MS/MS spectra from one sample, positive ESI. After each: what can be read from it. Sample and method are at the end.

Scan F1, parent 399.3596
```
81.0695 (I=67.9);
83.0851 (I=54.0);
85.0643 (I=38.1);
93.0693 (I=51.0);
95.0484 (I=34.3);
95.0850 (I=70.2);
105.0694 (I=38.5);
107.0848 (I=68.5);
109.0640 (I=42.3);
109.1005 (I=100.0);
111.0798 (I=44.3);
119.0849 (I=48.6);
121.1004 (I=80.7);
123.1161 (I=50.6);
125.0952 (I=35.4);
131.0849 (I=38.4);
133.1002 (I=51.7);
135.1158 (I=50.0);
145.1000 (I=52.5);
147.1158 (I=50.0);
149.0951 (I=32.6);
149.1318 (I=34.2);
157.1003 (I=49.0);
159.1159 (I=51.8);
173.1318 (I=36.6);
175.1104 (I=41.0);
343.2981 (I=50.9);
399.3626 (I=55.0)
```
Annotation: Ion C28H47O+, likely [M+H]+ of C28H46O; structure open. Likely class: Steroids and steroid derivatives. Confidence 0.85. RT = 551 s.
Fragment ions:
  81.0695 C6H9+
  83.0851 C6H11+
  85.0643 C5H9O+
  93.0693 C7H9+
  95.0484 C6H7O+
  95.0850 C7H11+
  105.0694 C8H9+
  107.0848 C8H11+
  109.0640 C7H9O+
  109.1005 C8H13+
  111.0798 C7H11O+
  119.0849 C9H11+
  121.1004 C9H13+
  123.1161 C9H15+
  125.0952 C8H13O+
  131.0849 C10H11+
  133.1002 C10H13+
  135.1158 C10H15+
  145.1000 C11H13+
  147.1158 C11H15+
  149.0951 C10H13O+
  149.1318 C11H17+
  157.1003 C12H13+
  159.1159 C12H15+
  173.1318 C13H17+
  175.1104 C12H15O+
  343.2981 C24H39O+ (C4H8 lost)
  399.3626 C28H47O+ (precursor)
Possible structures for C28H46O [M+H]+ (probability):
  Brassicasterol, CC(C)C(C)C=CC(C)C1CCC2C3CC=C4CC(O)CCC4(C)C3CCC12C 38%
  CCC(C=CC(C)C1CCC2C1CCC1C2CC=C2CC(O)CCC21C)C(C)C 13%
  CCC(C)CC=CC(C)C1CCC2C3CC=C4CC(O)CCC4(C)C3CCC12C 6%
  none of these 43%

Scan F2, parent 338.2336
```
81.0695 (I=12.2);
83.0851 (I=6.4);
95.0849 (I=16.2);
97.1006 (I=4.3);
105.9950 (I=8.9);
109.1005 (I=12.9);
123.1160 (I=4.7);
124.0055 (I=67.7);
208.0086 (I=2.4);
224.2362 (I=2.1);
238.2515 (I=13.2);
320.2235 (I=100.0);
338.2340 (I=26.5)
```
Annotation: Ion C16H36NO4S+, likely [M+H]+ of C16H35NO4S; structure open. Likely class: Organic sulfonic acids and derivatives. Confidence 0.99. RT = 551 s.
Fragment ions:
  81.0695 C6H9+
  83.0851 C6H11+
  95.0849 C7H11+
  97.1006 C7H13+
  105.9950 C2H4NO2S+
  109.1005 C8H13+
  123.1160 C9H15+
  124.0055 C2H6NO3S+
  238.2515 C16H32N+ (H4O4S lost)
  320.2235 C16H34NO3S+ (H2O lost)
  338.2340 C16H36NO4S+ (precursor)
Possible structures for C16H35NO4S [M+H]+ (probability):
  CCCCCCCCCCCCCC(O)C(N)CS(=O)(=O)O (in silico) 14%
  CCCCCCCCCCCCC(O)CC(N)CS(=O)(=O)O (in silico) 4%
  none of these 82%

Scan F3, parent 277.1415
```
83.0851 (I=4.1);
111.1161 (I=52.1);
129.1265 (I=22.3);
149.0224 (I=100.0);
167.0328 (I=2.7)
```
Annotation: The ion is C16H21O4+. Confidence 0.99. RT = 551 s.
Fragment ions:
  83.0851 C6H11+
  111.1161 C8H15+
  129.1265 C8H17O+
  149.0224 C8H5O3+
Possible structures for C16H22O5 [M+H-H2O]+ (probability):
  Mono(2-ethyl-5-hydroxyhexyl)phthalate, CCC(CCC(C)O)COC(=O)c1ccccc1C(=O)O 18%
  none of these 82%

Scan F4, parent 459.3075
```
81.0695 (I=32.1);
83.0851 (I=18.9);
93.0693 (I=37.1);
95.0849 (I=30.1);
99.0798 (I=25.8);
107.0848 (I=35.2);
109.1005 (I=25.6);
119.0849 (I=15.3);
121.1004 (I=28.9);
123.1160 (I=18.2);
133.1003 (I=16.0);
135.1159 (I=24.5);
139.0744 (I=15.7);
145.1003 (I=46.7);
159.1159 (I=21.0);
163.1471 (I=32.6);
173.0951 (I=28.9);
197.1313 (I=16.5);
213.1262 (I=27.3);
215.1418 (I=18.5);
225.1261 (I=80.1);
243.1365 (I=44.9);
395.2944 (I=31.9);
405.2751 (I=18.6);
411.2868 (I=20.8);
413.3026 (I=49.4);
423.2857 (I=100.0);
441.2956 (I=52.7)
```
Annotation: The ion is C28H43O5+. Confidence 1.00. RT = 552 s.
Fragment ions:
  81.0695 C6H9+
  83.0851 C6H11+
  93.0693 C7H9+
  95.0849 C7H11+
  99.0798 C6H11O+
  107.0848 C8H11+
  109.1005 C8H13+
  119.0849 C9H11+
  121.1004 C9H13+
  123.1160 C9H15+
  133.1003 C10H13+
  135.1159 C10H15+
  139.0744 C8H11O2+
  145.1003 C11H13+
  159.1159 C12H15+
  163.1471 C12H19+
  173.0951 C12H13O+
  197.1313 C15H17+
  213.1262 C15H17O+
  215.1418 C15H19O+
  225.1261 C16H17O+
  243.1365 C16H19O2+
  405.2751 C28H37O2+ (3 H2O lost)
  411.2868 C27H39O3+ (CH4O2 lost)
  413.3026 C27H41O3+ (CH2O2 lost)
  423.2857 C28H39O3+ (2 H2O lost)
  441.2956 C28H41O4+ (H2O lost)

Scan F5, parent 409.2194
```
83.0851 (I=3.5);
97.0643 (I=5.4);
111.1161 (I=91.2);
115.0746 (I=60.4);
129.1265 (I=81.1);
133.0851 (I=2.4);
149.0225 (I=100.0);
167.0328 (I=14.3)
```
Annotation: Ion C22H33O7+, likely [M+H]+ of C22H32O7; structure open. Confidence 0.97. RT = 553 s.
Fragment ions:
  97.0643 C6H9O+
  111.1161 C8H15+
  115.0746 C6H11O2+
  129.1265 C8H17O+
  149.0225 C8H5O3+
  167.0328 C8H7O4+

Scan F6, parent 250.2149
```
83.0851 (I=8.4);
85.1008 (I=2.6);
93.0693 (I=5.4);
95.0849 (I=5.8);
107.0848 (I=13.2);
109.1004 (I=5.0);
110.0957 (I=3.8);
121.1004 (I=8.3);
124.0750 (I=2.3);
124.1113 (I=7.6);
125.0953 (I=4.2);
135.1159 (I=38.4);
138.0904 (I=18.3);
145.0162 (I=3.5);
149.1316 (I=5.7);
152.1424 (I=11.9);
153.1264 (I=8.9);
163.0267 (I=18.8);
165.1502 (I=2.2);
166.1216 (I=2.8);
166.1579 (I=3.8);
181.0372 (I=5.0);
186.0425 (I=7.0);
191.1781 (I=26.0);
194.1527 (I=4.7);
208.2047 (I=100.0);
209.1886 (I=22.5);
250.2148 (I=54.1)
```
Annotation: The ion is C16H28NO+. Confidence 0.99. RT = 555 s.
Fragment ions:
  83.0851 C6H11+
  93.0693 C7H9+
  95.0849 C7H11+
  107.0848 C8H11+
  109.1004 C8H13+
  121.1004 C9H13+
  124.1113 C8H14N+
  125.0953 C8H13O+
  135.1159 C10H15+
  138.0904 C8H12NO+
  149.1316 C11H17+
  152.1424 C10H18N+ (C6H10O lost)
  153.1264 C10H17O+ (C6H11N lost)
  191.1781 C14H23+ (C2H5NO lost)
  194.1527 C12H20NO+ (C4H8 lost)
  208.2047 C14H26N+ (C2H2O lost)
  209.1886 C14H25O+ (C2H3N lost)
  250.2148 C16H28NO+ (precursor)

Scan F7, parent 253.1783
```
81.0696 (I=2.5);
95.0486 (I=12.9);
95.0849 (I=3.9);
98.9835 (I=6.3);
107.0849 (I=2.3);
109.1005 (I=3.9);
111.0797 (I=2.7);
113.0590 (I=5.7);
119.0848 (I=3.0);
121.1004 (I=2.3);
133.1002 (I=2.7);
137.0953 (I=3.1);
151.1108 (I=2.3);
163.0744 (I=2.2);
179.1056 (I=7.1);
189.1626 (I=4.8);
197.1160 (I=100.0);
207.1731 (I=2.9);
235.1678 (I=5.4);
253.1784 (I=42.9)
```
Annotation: The ion is C15H25O3+. Confidence 1.00. RT = 556 s.
Fragment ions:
  95.0486 C6H7O+
  113.0590 C6H9O2+
  179.1056 C11H15O2+ (C4H10O lost)
  189.1626 C14H21+ (CH2O2 + H2O lost)
  197.1160 C11H17O3+ (C4H8 lost)
  235.1678 C15H23O2+ (H2O lost)
  253.1784 C15H25O3+ (precursor)

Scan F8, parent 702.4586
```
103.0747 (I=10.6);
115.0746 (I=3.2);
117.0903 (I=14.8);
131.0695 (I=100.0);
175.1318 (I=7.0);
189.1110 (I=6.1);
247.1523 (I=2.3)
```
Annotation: Ion C33H68NO14+, likely [M+NH4]+ of C33H64O14; structure open. Likely class: Carboxylic acids and derivatives. Confidence 0.90. RT = 557 s.
Fragment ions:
  103.0747 C5H11O2+
  117.0903 C6H13O2+
  131.0695 C6H11O3+
  175.1318 C9H19O3+
  189.1110 C9H17O4+

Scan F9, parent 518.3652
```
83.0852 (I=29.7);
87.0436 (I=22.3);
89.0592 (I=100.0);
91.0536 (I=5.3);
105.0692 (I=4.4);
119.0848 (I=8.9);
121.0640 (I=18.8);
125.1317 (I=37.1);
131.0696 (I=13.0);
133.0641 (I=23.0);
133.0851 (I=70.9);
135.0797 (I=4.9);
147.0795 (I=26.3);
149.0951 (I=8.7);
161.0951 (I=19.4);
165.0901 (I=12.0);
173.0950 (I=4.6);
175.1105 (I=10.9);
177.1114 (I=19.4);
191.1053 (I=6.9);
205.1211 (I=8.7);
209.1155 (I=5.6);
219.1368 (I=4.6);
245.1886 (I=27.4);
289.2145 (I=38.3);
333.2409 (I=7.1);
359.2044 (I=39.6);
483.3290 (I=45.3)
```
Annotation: Ion C27H52NO8+, likely [M+NH4]+ of C27H48O8; structure open. Confidence 0.98. RT = 558 s.
Fragment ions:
  83.0852 C6H11+
  87.0436 C4H7O2+
  91.0536 C7H7+
  105.0692 C8H9+
  119.0848 C9H11+
  121.0640 C8H9O+
  125.1317 C9H17+
  131.0696 C6H11O3+
  133.0641 C9H9O+
  135.0797 C9H11O+
  147.0795 C10H11O+
  149.0951 C10H13O+
  161.0951 C11H13O+
  165.0901 C10H13O2+
  173.0950 C12H13O+
  175.1105 C12H15O+
  191.1053 C12H15O2+
  205.1211 C13H17O2+
  209.1155 C12H17O3+
  219.1368 C14H19O2+
  245.1886 C17H25O+
  359.2044 C18H31O7+
  483.3290 C27H47O7+ (H2O + NH3 lost)

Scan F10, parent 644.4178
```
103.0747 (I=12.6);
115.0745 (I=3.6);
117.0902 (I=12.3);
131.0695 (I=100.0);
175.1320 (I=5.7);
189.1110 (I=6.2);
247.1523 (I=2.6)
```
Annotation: Ion C30H62NO13+, likely [M+NH4]+ of C30H58O13; structure open. Likely class: Carboxylic acids and derivatives. Confidence 0.98. RT = 558 s.
Fragment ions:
  103.0747 C5H11O2+
  117.0902 C6H13O2+
  131.0695 C6H11O3+
  175.1320 C9H19O3+
  189.1110 C9H17O4+

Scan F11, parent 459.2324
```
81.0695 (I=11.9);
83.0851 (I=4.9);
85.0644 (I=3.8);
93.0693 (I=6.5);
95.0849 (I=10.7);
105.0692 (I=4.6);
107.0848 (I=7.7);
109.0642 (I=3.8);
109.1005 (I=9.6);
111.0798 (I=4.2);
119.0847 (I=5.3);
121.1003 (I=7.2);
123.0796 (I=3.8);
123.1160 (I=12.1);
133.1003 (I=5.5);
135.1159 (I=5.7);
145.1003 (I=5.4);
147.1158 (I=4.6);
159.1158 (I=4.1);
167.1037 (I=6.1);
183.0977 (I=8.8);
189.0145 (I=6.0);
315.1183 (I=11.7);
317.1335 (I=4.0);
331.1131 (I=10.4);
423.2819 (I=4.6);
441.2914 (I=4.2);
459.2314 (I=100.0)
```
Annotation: Ion C24H36NaO7+, likely [M+Na]+ of C24H36O7; structure open. Confidence 0.97. RT = 560 s.
Fragment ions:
  81.0695 C6H9+
  83.0851 C6H11+
  85.0644 C5H9O+
  93.0693 C7H9+
  95.0849 C7H11+
  105.0692 C8H9+
  107.0848 C8H11+
  109.0642 C7H9O+
  109.1005 C8H13+
  111.0798 C7H11O+
  119.0847 C9H11+
  121.1003 C9H13+
  123.0796 C8H11O+
  123.1160 C9H15+
  133.1003 C10H13+
  135.1159 C10H15+
  145.1003 C11H13+
  147.1158 C11H15+
  159.1158 C12H15+
  167.1037 C8H16NaO2+
  183.0977 C8H16NaO3+
  189.0145 C8H6NaO4+
  315.1183 C16H20NaO5+
  317.1335 C16H22NaO5+
  331.1131 C16H20NaO6+
  459.2314 C24H36NaO7+ (precursor)

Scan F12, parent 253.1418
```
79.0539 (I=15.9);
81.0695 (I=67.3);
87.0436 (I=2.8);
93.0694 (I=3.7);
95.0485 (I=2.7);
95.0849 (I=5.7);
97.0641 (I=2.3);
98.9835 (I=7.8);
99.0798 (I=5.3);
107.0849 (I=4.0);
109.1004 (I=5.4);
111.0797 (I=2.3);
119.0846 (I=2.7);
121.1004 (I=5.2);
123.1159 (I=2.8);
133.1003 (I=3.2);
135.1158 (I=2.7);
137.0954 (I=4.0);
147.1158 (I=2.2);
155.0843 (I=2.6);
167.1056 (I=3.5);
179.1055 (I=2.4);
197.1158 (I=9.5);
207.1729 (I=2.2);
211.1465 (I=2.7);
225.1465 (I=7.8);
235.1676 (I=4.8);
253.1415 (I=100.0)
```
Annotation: The ion is C14H21O4+. Confidence 0.99. RT = 561 s.
Fragment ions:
  79.0539 C6H7+
  81.0695 C6H9+
  87.0436 C4H7O2+
  93.0694 C7H9+
  95.0849 C7H11+
  99.0798 C6H11O+
  107.0849 C8H11+
  109.1004 C8H13+
  119.0846 C9H11+
  121.1004 C9H13+
  123.1159 C9H15+
  133.1003 C10H13+
  137.0954 C9H13O+
  167.1056 C10H15O2+ (C4H6O2 lost)
  197.1158 C11H17O3+ (C3H4O lost)
  225.1465 C13H21O3+ (CO lost)
  253.1415 C14H21O4+ (precursor)

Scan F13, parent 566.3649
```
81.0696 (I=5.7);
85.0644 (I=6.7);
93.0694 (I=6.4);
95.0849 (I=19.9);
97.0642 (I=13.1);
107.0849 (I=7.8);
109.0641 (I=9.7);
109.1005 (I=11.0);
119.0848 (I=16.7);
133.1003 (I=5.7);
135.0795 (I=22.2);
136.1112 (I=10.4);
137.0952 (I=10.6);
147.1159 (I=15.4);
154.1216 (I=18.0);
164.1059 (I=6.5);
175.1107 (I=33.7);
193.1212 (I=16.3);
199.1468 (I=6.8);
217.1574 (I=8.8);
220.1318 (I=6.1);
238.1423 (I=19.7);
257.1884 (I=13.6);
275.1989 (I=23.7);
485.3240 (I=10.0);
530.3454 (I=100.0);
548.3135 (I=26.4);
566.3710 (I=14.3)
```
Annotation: The ion is C31H52NO8+. Confidence 0.96. RT = 562 s.
Fragment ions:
  81.0696 C6H9+
  85.0644 C5H9O+
  93.0694 C7H9+
  95.0849 C7H11+
  97.0642 C6H9O+
  107.0849 C8H11+
  109.0641 C7H9O+
  109.1005 C8H13+
  119.0848 C9H11+
  133.1003 C10H13+
  135.0795 C9H11O+
  136.1112 C9H14N+
  137.0952 C9H13O+
  147.1159 C11H15+
  154.1216 C9H16NO+
  164.1059 C10H14NO+
  175.1107 C12H15O+
  193.1212 C12H17O2+
  199.1468 C15H19+
  217.1574 C15H21O+
  220.1318 C13H18NO2+
  238.1423 C13H20NO3+
  257.1884 C18H25O+
  275.1989 C18H27O2+
  485.3240 C30H45O5+ (CH7NO3 lost)
  530.3454 C31H48NO6+ (2 H2O lost)
  566.3710 C31H52NO8+ (precursor)

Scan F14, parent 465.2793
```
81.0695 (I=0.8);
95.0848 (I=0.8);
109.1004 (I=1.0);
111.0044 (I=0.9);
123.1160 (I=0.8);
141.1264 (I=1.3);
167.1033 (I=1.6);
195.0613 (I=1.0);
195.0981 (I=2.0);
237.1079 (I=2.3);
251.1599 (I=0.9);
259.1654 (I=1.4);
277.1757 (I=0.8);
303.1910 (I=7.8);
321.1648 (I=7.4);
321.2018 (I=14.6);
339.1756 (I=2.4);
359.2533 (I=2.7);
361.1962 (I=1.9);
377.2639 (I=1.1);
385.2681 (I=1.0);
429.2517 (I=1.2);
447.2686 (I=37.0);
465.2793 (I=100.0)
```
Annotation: Ion C24H42NaO7+, likely [M+Na]+ of C24H42O7; structure open. Confidence 0.97. RT = 563 s.
Fragment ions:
  167.1033 C8H16NaO2+
  195.0981 C9H16NaO3+
  237.1079 C11H18NaO4+
  303.1910 C17H28NaO3+
  321.1648 C16H26NaO5+
  321.2018 C17H30NaO4+
  339.1756 C16H28NaO6+
  359.2533 C21H36NaO3+
  361.1962 C19H30NaO5+
  447.2686 C24H40NaO6+ (H2O lost)
  465.2793 C24H42NaO7+ (precursor)

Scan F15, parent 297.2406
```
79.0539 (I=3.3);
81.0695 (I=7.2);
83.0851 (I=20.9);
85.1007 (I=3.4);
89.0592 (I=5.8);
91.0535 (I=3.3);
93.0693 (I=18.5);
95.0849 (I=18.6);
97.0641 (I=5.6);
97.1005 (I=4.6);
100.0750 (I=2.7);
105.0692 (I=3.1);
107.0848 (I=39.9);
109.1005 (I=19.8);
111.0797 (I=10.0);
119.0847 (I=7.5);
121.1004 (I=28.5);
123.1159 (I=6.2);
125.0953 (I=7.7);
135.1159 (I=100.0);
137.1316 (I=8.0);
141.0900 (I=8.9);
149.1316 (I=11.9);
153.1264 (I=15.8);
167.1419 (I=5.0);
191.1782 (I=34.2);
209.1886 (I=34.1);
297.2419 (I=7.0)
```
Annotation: The ion is C18H33O3+. Confidence 1.00. RT = 563 s.
Fragment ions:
  81.0695 C6H9+
  83.0851 C6H11+
  93.0693 C7H9+
  95.0849 C7H11+
  97.0641 C6H9O+
  97.1005 C7H13+
  107.0848 C8H11+
  109.1005 C8H13+
  111.0797 C7H11O+
  119.0847 C9H11+
  121.1004 C9H13+
  123.1159 C9H15+
  125.0953 C8H13O+
  135.1159 C10H15+
  137.1316 C10H17+
  141.0900 C8H13O2+
  149.1316 C11H17+
  153.1264 C10H17O+
  167.1419 C11H19O+
  191.1782 C14H23+
  209.1886 C14H25O+ (C4H8O2 lost)
  297.2419 C18H33O3+ (precursor)

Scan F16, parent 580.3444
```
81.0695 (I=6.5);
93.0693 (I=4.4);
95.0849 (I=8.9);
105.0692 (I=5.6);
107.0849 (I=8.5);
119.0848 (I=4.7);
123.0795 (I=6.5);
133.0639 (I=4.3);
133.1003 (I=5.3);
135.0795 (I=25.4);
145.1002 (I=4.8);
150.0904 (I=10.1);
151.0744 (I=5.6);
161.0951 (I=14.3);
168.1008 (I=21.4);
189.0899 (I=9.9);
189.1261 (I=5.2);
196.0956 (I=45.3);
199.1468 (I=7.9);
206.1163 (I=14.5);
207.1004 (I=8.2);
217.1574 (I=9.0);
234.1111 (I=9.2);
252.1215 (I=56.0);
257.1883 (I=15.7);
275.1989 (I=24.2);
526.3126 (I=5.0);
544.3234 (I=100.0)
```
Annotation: The ion is C31H50NO9+. Confidence 0.94. RT = 564 s.
Fragment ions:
  81.0695 C6H9+
  93.0693 C7H9+
  95.0849 C7H11+
  105.0692 C8H9+
  107.0849 C8H11+
  119.0848 C9H11+
  123.0795 C8H11O+
  133.0639 C9H9O+
  133.1003 C10H13+
  135.0795 C9H11O+
  145.1002 C11H13+
  150.0904 C9H12NO+
  151.0744 C9H11O2+
  161.0951 C11H13O+
  168.1008 C9H14NO2+
  189.0899 C12H13O2+
  189.1261 C13H17O+
  196.0956 C10H14NO3+
  199.1468 C15H19+
  206.1163 C12H16NO2+
  207.1004 C12H15O3+
  217.1574 C15H21O+
  234.1111 C13H16NO3+
  252.1215 C13H18NO4+
  257.1883 C18H25O+
  275.1989 C18H27O2+
  526.3126 C31H44NO6+ (3 H2O lost)
  544.3234 C31H46NO7+ (2 H2O lost)

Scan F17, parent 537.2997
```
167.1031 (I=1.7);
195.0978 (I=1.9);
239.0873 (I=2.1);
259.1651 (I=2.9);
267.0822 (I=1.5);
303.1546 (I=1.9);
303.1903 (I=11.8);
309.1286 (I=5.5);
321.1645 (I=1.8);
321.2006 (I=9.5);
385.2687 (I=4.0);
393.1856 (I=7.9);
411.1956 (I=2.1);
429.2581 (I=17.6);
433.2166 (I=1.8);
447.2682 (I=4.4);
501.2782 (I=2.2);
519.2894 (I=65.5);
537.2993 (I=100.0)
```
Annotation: Ion C27H46NaO9+, likely [M+Na]+ of C27H46O9; structure open. Confidence 0.99. RT = 565 s.
Fragment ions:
  259.1651 C15H24NaO2+
  303.1903 C17H28NaO3+
  309.1286 C14H22NaO6+
  321.2006 C17H30NaO4+
  385.2687 C23H38NaO3+
  393.1856 C19H30NaO7+
  429.2581 C24H38NaO5+
  447.2682 C24H40NaO6+ (C3H6O3 lost)
  519.2894 C27H44NaO8+ (H2O lost)
  537.2993 C27H46NaO9+ (precursor)

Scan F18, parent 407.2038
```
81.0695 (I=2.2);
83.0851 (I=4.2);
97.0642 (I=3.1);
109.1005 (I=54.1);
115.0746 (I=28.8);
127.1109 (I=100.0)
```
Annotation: Best ion formula, uncertain: C22H31O7+. Confidence 0.77. RT = 565 s.
Fragment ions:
  83.0851 C6H11+
  109.1005 C8H13+
  115.0746 C6H11O2+
  127.1109 C8H15O+

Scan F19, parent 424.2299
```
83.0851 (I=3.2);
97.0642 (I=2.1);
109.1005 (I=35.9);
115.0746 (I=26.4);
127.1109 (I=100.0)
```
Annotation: Best ion formula, uncertain: C22H34NO7+. Confidence 0.68. RT = 566 s.
Fragment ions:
  109.1005 C8H13+
  115.0746 C6H11O2+
  127.1109 C8H15O+

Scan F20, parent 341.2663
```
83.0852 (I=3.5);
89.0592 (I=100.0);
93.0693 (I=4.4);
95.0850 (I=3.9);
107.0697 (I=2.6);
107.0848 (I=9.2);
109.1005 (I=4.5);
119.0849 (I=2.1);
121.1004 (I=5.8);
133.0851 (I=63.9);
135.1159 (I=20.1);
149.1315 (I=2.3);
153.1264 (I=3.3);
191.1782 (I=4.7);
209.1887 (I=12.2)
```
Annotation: Ion C20H37O4+, likely [M+H]+ of C20H36O4; structure open. Confidence 0.77. RT = 567 s.
Fragment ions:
  93.0693 C7H9+
  107.0848 C8H11+
  109.1005 C8H13+
  121.1004 C9H13+
  135.1159 C10H15+
  191.1782 C14H23+
  209.1887 C14H25O+

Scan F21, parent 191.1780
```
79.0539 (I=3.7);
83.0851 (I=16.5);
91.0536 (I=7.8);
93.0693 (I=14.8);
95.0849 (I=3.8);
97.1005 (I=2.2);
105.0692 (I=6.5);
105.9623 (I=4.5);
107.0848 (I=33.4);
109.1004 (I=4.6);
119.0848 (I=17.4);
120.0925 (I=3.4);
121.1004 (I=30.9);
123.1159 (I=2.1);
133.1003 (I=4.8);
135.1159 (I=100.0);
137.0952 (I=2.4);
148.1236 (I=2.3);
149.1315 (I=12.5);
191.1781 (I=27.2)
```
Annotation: The ion is C14H23+. Confidence 1.00. RT = 569 s.
Fragment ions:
  83.0851 C6H11+
  91.0536 C7H7+
  93.0693 C7H9+ (C7H14 lost)
  105.0692 C8H9+ (C6H14 lost)
  107.0848 C8H11+ (C6H12 lost)
  109.1004 C8H13+ (C6H10 lost)
  119.0848 C9H11+ (C5H12 lost)
  121.1004 C9H13+ (C5H10 lost)
  133.1003 C10H13+ (C4H10 lost)
  135.1159 C10H15+ (C4H8 lost)
  149.1315 C11H17+ (C3H6 lost)
  191.1781 C14H23+ (precursor)

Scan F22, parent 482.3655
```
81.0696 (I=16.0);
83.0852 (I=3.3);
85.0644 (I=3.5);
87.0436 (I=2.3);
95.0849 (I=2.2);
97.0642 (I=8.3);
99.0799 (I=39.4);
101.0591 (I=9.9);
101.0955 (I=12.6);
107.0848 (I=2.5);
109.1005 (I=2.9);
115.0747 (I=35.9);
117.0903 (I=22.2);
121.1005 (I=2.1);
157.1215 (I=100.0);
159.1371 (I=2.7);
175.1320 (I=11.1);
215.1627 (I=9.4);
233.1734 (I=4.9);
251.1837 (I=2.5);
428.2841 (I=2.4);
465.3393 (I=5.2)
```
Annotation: Ion C24H52NO8+, likely [M+NH4]+ of C24H48O8; structure open. Confidence 0.94. RT = 569 s.
Fragment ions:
  81.0696 C6H9+
  97.0642 C6H9O+
  99.0799 C6H11O+
  101.0591 C5H9O2+
  101.0955 C6H13O+
  115.0747 C6H11O2+
  117.0903 C6H13O2+
  157.1215 C9H17O2+
  175.1320 C9H19O3+
  215.1627 C12H23O3+
  233.1734 C12H25O4+
  465.3393 C24H49O8+ (NH3 lost)

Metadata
Source given for the study: environmental samples
Acquired on: Q Exactive
Preparation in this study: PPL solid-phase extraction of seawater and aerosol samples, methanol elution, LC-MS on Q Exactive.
Study design: Non-targeted metabolomics of solid-phase extracted dissolved organic matter from seawater and sea spray aerosol produced in a marine aerosol reactor tank during induced phytoplankton blooms. Samples come from several bloom stages and blanks.
Time: bloom 2B
Extract: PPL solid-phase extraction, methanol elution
Project: IIN - MART2018 Sea Spray Aerosol
